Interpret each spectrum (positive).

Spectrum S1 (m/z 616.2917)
[70.0655, 1000] C4H8N+
[72.0811, 156] C4H10N+
[84.0444, 145] C4H6NO+
[84.0809, 175] C5H10N+
[86.0966, 561] C5H12N+
[101.0709, 129] C4H9N2O+
[102.0548, 82] C4H8NO2+
[110.0712, 76] C5H8N3+
[116.0707, 155] C5H10NO2+
[127.0502, 66] C5H7N2O2+
[129.1022, 102] C6H13N2O+
[136.0755, 91] C8H10NO+
[155.0450, 80] C6H7N2O3+
[172.0716, 313] C6H10N3O3+
[201.1228, 71] C9H17N2O3+
[217.1183, 904] C9H17N2O4+
[218.1225, 107]
[229.1541, 138] C11H21N2O3+
[270.0710, 118] C10H12N3O6+
[287.0980, 516]
[372.1873, 80]
[400.1826, 70]
Interpretation: Ion C25H42N7O11+, likely [M+H]+ of C25H41N7O11; structure open. Estimated probability 0.95. RT 1.7 min.

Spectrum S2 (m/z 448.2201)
[70.0654, 526] C4H8N+
[72.0811, 342] C4H10N+
[74.0602, 104] C3H8NO+
[84.0445, 127] C4H6NO+
[84.0808, 233] C5H10N+
[86.0965, 1000] C5H12N+
[87.0554, 608] C3H7N2O+
[102.0552, 118] C4H8NO2+
[110.0712, 142] C5H8N3+
[116.0706, 431] C5H10NO2+
[120.0807, 847] C8H10N+
[136.0757, 226] C8H10NO+
[171.0764, 179] C7H11N2O3+
[191.1179, 705] C11H15N2O+
[195.0763, 266] C9H11N2O3+
[196.0607, 268]
[199.1804, 100] C11H23N2O+
[212.1032, 163] C9H14N3O3+
[213.0869, 216] C9H13N2O4+
[219.1131, 334] C12H15N2O2+
[230.1137, 262] C9H16N3O4+
[333.1554, 133] C16H21N4O4+
Interpretation: Ion C21H30N5O6+, likely [M+H]+ of C21H29N5O6; structure open. Estimated probability 0.98. RT 1.8 min.
Candidates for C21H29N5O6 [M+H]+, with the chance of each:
  CC(N)C(=O)NC(Cc1ccccc1)C(=O)NC(CC(N)=O)C(=O)N1CCCC1C(=O)O (in silico), p=0.21
  not listed, p=0.79

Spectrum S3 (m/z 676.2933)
[70.0654, 1000] C4H8N+
[74.0603, 102] C3H8NO+
[130.0651, 176] C9H8N+
[157.0972, 326] C7H13N2O2+
[159.0763, 285] C6H11N2O3+
[159.0915, 104] C10H11N2+
[167.0815, 150] C8H11N2O2+
[170.0599, 70] C11H8NO+
[177.0868, 223] C6H13N2O4+
[185.0920, 449] C8H13N2O3+
[189.0869, 156] C7H13N2O4+
[216.1018, 189] C13H14NO2+
[225.1028, 63] C14H13N2O+
[228.0974, 70] C9H14N3O4+
[246.1077, 68] C9H16N3O5+
[264.1186, 94] C9H18N3O6+
[268.1284, 149] C12H18N3O4+
[316.1283, 108] C16H18N3O4+
[325.1499, 171]
[343.1612, 107]
[361.1718, 978]
[362.1747, 171]
Interpretation: Ion C30H42N7O11+, likely [M+H]+ of C30H41N7O11; structure open. Likely class: Polypeptides. Estimated probability 0.92. RT 1.8 min.

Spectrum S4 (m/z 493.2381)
[70.0655, 380] C4H8N+
[72.0811, 136] C4H10N+
[84.0444, 59] C4H6NO+
[84.0809, 81] C5H10N+
[86.0965, 300] C5H12N+
[101.0712, 50] C4H9N2O+
[110.0713, 106] C5H8N3+
[116.0707, 62] C5H10NO2+
[120.0806, 75] C8H10N+
[136.0759, 51] C8H10NO+
[151.0477, 47] C5H8N2NaO2+
[155.0423, 44] C4H8N2NaO3+
[169.0588, 63] C5H10N2NaO3+
[203.1026, 119]
[234.0851, 187] C9H13N3NaO3+
[252.0955, 130] C9H15N3NaO4+
[334.1472, 48] C13H21N5NaO4+
[335.1313, 76]
[363.1281, 78] C14H20N4NaO6+
[380.1541, 706] C14H23N5NaO6+
[381.1570, 131]
[493.2381, 1000] C20H34N6NaO7+ (precursor)
Interpretation: Ion C20H34N6NaO7+, likely [M+Na]+ of C20H34N6O7; structure open. Estimated probability 0.92. RT 1.7 min.
Candidates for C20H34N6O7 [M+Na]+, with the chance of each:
  CCC(C)C(NC(=O)C(CCC(N)=O)NC(=O)C1CCCN1C(=O)C(N)CC(N)=O)C(=O)O (in silico), p=0.10
  not listed, p=0.90

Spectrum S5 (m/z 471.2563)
[70.0655, 1000] C4H8N+
[84.0445, 240] C4H6NO+
[86.0965, 128] C5H12N+
[101.0710, 500] C4H9N2O+
[115.0866, 140] C5H11N2O+
[132.1019, 113] C6H14NO2+
[184.1080, 144] C8H14N3O2+
[195.0764, 265] C9H11N2O3+
[197.1283, 175] C10H17N2O2+
[212.1030, 141] C9H14N3O3+
[226.1187, 261] C10H16N3O3+
[242.1499, 378] C11H20N3O3+
[243.1333, 332] C11H19N2O4+
[260.1602, 115] C11H22N3O4+
[264.0976, 107] C12H14N3O4+
[305.1237, 75]
[306.1069, 185]
[323.1342, 159] C14H19N4O5+
[340.1584, 146]
[357.2134, 257] C16H29N4O5+
[437.2031, 100]
[471.2564, 124] C20H35N6O7+ (precursor)
Interpretation: Ion C20H35N6O7+, likely [M+H]+ of C20H34N6O7; structure open. Estimated probability 1.00. RT 1.7 min.
Candidates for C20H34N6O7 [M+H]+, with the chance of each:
  CC(C)CC(NC(=O)C(CCC(N)=O)NC(=O)C1CCCN1C(=O)C(N)CC(N)=O)C(=O)O (in silico), p=0.09
  CCC(C)C(NC(=O)C(CCC(N)=O)NC(=O)C1CCCN1C(=O)C(N)CC(N)=O)C(=O)O (in silico), p=0.04
  not listed, p=0.87

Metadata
Species: Mus musculus
Mass spectrometer: Q Exactive
Study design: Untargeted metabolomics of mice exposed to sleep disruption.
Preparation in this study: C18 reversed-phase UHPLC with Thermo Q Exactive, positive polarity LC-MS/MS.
Treatment: sleep disruption (group not specified)
Method: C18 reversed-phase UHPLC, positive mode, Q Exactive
Strain: C57BL/6N
Project: ONR MouseStudy
